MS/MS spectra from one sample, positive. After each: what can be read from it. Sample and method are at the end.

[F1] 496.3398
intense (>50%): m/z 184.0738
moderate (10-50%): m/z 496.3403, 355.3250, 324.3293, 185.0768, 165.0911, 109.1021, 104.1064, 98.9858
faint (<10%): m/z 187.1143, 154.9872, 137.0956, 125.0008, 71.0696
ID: Ion formula C24H51NO7P+; adduct and structure open. Class: Glycerophospholipids. Estimated probability 0.99. RT = 4.6 min.
Peak formulas, by exact mass: m/z 104.1064 C5H14NO+; m/z 137.0956 C9H13O+; m/z 165.0911 C10H13O2+; m/z 184.0738 C5H15NO4P+; m/z 496.3403 precursor

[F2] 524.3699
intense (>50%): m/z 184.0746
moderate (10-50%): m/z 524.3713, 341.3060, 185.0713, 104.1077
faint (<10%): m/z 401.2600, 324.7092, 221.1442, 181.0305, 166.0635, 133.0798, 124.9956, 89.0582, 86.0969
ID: [M+H]+ of LPC 18:0, C26H54NO7P (rule-based lipid annotation). RT = 4.9 min.
Peak formulas, by exact mass: m/z 86.0969 C5H12N+; m/z 104.1077 C5H14NO+; m/z 166.0635 C5H13NO3P+; m/z 184.0746 C12H10NO+; m/z 341.3060 C21H41O3+; m/z 524.3713 precursor

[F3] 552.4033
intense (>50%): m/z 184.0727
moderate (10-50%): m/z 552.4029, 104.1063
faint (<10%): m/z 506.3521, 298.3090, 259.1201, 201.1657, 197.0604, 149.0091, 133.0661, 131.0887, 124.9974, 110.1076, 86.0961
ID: lysophosphatidylcholine; LPC 20:0; C28H58NO7P; [M+H]+. RT = 5.1 min.
Peak formulas, by exact mass: m/z 86.0961 C5H12N+; m/z 104.1063 C5H14NO+; m/z 184.0727 C5H15NO4P+; m/z 298.3090 C19H40NO+; m/z 552.4029 precursor

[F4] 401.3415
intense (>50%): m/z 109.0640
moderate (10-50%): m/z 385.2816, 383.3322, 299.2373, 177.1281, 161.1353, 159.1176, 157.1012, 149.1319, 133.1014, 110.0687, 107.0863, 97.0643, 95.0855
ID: Ion formula C27H45O2+; adduct and structure open. Class: Steroids and steroid derivatives. Estimated probability 1.00. RT = 5.8 min.
Peak formulas, by exact mass: m/z 95.0855 C7H11+; m/z 97.0643 C6H9O+; m/z 107.0863 C8H11+; m/z 109.0640 C7H9O+; m/z 133.1014 C10H13+; m/z 149.1319 C11H17+; m/z 157.1012 C12H13+; m/z 159.1176 C12H15+; m/z 177.1281 C12H17O+; m/z 299.2373 C21H31O+; m/z 383.3322 C27H43O+ (H2O lost)

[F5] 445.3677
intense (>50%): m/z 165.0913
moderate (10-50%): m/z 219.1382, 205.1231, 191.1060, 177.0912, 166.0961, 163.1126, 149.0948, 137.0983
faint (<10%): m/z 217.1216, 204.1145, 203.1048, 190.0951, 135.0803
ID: Ion formula C29H49O3+; adduct and structure open. Class: Prenol lipids. Estimated probability 1.00. RT = 6.0 min.
Peak formulas, by exact mass: m/z 135.0803 C9H11O+; m/z 165.0913 C10H13O2+; m/z 177.0912 C11H13O2+; m/z 191.1060 C12H15O2+; m/z 205.1231 C13H17O2+; m/z 217.1216 C14H17O2+; m/z 219.1382 C14H19O2+

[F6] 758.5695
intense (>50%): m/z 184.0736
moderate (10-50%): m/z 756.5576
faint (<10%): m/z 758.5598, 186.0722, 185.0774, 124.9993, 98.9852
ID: Fragments are those of a phosphatidylcholine. Mass fits PC 34:2, C42H80NO8P, as [M+H]+. RT = 6.9 min.
Peak formulas, by exact mass: m/z 184.0736 C5H15NO4P+; m/z 758.5598 precursor

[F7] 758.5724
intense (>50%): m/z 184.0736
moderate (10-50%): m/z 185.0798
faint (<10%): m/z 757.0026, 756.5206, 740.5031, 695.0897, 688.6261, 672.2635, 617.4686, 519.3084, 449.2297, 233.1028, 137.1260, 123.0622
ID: Fragments are those of a phosphatidylcholine. Mass fits PC 34:2, C42H80NO8P, as [M+H]+. RT = 7.3 min.
Peak formulas, by exact mass: m/z 184.0736 C5H15NO4P+; m/z 449.2297 C21H38O8P+; m/z 519.3084 C26H48O8P+

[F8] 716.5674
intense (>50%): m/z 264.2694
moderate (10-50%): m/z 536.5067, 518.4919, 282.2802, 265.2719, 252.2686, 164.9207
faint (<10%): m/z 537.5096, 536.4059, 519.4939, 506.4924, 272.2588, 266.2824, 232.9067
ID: Likely formula C40H77NO9 ([M+H]+, ion C40H78NO9+). Class: Sphingolipids. Estimated probability 0.96. RT = 7.4 min.
Peak formulas, by exact mass: m/z 252.2686 C17H34N+; m/z 264.2694 C18H34N+; m/z 266.2824 C18H36N+; m/z 272.2588 C16H34NO2+; m/z 282.2802 C18H36NO+; m/z 506.4924 C33H64NO2+; m/z 518.4919 C34H64NO2+

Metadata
Organism or sample type: Mus musculus
Mass spectrometer: impact
Sample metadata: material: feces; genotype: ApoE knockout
Data set: ApoE-Knockout Mice Hypoxia Antibiotics
